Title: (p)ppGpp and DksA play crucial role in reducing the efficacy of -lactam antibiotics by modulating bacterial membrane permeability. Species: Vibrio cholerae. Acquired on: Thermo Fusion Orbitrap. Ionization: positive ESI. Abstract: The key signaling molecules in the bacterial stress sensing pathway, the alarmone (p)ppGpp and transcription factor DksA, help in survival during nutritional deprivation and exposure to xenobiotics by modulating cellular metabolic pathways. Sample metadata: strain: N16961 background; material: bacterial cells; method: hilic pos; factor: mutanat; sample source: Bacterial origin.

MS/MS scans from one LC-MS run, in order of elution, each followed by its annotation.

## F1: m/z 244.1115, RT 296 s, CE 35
strong (>30%): 99.0922 [C5H11N2+] 146.0276 [C5H8NO2S+] 244.1123 [C10H18N3O2S+ precursor]
medium (5-30%): 72.0812 [C4H10N+] 100.0222 [C4H6NS+] 102.0377 [C4H8NS+] 105.0008 [C3H5O2S+] 112.8962 200.1225 [C9H18N3S+]
Assignment: Tentative composition C10H18N3O2S+.

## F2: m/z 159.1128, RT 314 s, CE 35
strong (>30%): 72.0813 [C4H10N+] 141.1029 [C7H13N2O+] 159.1134 [C7H15N2O2+ precursor]
medium (5-30%): 58.0655 [C3H8N+] 72.0834
Assignment: Ion C7H15N2O2+, likely [M+H]+ of C7H14N2O2; structure open.
Structure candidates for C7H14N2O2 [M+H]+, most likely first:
CC(=O)C(=O)NCCCCN (in silico), p=0.15
none of these, p=0.85

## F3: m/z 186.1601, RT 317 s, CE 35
strong (>30%): 88.0762 [C4H10NO+] 99.0922 [C5H11N2+]
medium (5-30%): 70.0656 [C4H8N+] 100.0759 [C5H10NO+] 112.8963 186.1608 [C9H20N3O+ precursor]
Assignment: Ion C9H20N3O+, likely [M+H]+ of C9H19N3O; structure open.
